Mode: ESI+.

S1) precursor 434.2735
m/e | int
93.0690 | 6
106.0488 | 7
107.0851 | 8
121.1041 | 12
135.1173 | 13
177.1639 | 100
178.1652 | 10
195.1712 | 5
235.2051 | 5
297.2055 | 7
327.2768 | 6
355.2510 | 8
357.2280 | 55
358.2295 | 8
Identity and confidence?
Likely formula C21H36O8 ([M+NH4]+, ion C21H40NO8+). Class: Carboxylic acids and derivatives. Observed at 5.9 min.
Candidates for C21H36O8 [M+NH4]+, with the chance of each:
  [7-acetyloxy-4,4-bis(3-acetyloxypropyl)heptyl] acetate, CC(=O)OCCCC(CCCOC(C)=O)(CCCOC(C)=O)CCCOC(C)=O: 0.16
  [(2S,3S,4R)-2,3,4-triacetyloxytridecyl] acetate, CCCCCCCCCC(OC(C)=O)C(OC(C)=O)C(COC(C)=O)OC(C)=O: 0.11
  other: 0.73
Assigned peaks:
  93.0690: C7H9+
  107.0851: C8H11+
  135.1173: C10H15+
  177.1639: C13H21+
  235.2051: C16H27O+
  297.2055: C17H29O4+

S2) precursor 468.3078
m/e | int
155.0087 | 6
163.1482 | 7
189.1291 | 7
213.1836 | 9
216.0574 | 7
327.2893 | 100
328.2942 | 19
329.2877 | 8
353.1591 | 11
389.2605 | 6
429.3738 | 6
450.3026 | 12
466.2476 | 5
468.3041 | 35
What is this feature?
Level 3: LPE 17:0 | C22H46NO7P | [M+H]+. The spectrum gives chain length, not branching or attachment site. Observed at 6.0 min.
Assigned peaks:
  163.1482: C12H19+
  213.1836: C13H25O2+
  327.2893: C20H39O3+
  468.3041: precursor

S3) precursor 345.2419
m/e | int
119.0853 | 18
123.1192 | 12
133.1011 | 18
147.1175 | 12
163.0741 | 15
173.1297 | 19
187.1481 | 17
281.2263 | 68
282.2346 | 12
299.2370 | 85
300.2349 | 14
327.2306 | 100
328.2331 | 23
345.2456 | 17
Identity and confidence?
Composition C22H33O3+; not identified further. Observed at 6.1 min.
Assigned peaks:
  119.0853: C9H11+
  133.1011: C10H13+
  163.0741: C10H11O2+
  187.1481: C14H19+
  281.2263: C21H29+
  282.2346: C21H30+•
  299.2370: C21H31O+
  327.2306: C22H31O2+
  345.2456: precursor

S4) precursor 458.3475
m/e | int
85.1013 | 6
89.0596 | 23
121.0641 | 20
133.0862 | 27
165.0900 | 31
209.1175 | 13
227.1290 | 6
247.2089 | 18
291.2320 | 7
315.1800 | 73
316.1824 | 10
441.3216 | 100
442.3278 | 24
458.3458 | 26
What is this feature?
Likely formula C25H44O6 ([M+NH4]+, ion C25H48NO6+). Class: Benzene and substituted derivatives. Observed at 6.4 min.
Candidates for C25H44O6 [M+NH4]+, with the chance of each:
  CCCCCCC(C)(C)c1ccc(OCCOCCOCCOCCOCCO)cc1: 0.50
  CCCCCCCCCc1ccc(OCCOCCOCCOCCOCCO)cc1: 0.06
  CCC(C)CCC(CC)c1ccc(OCCOCCOCCOCCOCCO)cc1: 0.04
  CCCCCC(C)(CC)c1ccc(OCCOCCOCCOCCOCCO)cc1: 0.04
  other: 0.36
Assigned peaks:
  85.1013: C6H13+
  121.0641: C8H9O+
  165.0900: C10H13O2+
  209.1175: C12H17O3+
  315.1800: C16H27O6+
  441.3216: C25H45O6+
  458.3458: precursor

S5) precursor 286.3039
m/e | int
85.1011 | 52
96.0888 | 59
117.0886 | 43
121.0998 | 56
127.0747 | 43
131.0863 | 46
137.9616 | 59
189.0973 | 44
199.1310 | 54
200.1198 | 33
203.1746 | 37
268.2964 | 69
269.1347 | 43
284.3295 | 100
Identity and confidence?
Unknown. Observed at 7.1 min.

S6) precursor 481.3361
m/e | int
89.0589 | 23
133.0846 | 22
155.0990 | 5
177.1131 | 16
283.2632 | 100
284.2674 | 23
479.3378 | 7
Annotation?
No annotation. Observed at 7.3 min.

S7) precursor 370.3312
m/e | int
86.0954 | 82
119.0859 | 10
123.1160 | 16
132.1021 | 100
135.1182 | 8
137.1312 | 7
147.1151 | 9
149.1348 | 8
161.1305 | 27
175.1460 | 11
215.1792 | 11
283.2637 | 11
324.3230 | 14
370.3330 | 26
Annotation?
Composition C22H44NO3+; not identified further. Observed at 7.5 min.
Assigned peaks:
  86.0954: C5H12N+
  119.0859: C9H11+
  123.1160: C9H15+
  132.1021: C6H14NO2+
  137.1312: C10H17+
  370.3330: precursor

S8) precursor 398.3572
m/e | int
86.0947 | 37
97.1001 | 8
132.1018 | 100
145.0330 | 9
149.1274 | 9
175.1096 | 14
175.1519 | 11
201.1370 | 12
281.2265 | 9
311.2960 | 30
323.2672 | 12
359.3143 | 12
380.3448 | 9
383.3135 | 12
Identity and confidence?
Not annotated. Observed at 8.1 min.

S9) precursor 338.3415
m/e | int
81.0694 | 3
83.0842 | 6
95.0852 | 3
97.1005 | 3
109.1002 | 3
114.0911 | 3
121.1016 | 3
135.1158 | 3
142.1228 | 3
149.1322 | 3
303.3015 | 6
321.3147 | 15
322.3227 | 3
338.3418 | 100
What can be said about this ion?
Likely formula C22H43NO ([M+H]+, ion C22H44NO+). Class: Fatty Acyls. Observed at 8.3 min.
Assigned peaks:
  81.0694: C6H9+
  95.0852: C7H11+
  97.1005: C7H13+
  109.1002: C8H13+
  114.0911: C6H12NO+
  121.1016: C9H13+
  135.1158: C10H15+
  142.1228: C8H16NO+
  149.1322: C11H17+
  321.3147: C22H41O+
  338.3418: precursor

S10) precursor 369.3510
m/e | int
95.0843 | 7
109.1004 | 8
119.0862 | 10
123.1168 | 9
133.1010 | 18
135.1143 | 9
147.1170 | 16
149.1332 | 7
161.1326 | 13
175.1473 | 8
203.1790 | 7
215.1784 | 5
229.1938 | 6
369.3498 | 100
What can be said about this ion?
Composition C27H45+; not identified further. Class: Steroids and steroid derivatives. Observed at 9.6 min.
Assigned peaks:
  95.0843: C7H11+
  109.1004: C8H13+
  119.0862: C9H11+
  123.1168: C9H15+
  133.1010: C10H13+
  147.1170: C11H15+
  161.1326: C12H17+
  175.1473: C13H19+
  203.1790: C15H23+
  215.1784: C16H23+
  229.1938: C17H25+
  369.3498: precursor

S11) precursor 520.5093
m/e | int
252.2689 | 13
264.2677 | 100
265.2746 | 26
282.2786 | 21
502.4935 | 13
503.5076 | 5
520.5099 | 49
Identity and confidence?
Composition C34H66NO2+; not identified further. Class: Sphingolipids. Observed at 9.9 min.
Assigned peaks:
  252.2689: C17H34N+
  264.2677: C18H34N+
  282.2786: C18H36NO+
  520.5099: precursor

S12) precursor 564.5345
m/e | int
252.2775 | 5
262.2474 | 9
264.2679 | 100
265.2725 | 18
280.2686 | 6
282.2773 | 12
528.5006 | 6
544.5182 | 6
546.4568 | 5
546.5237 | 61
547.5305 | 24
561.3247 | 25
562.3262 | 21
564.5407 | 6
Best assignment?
Level 3: Cer 18:1;O2/18:1 | C36H69NO3 | [M+H]+. Observed at 10.0 min.
Assigned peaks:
  264.2679: C18H34N+
  546.5237: C36H68NO2+

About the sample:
Sample origin: Homo sapiens
Acquired on: maXis
Study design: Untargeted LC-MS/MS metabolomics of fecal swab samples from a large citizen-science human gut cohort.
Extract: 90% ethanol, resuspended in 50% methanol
Material: feces
Title: AmericanGut3K dataset
Tags: Fecal
Repository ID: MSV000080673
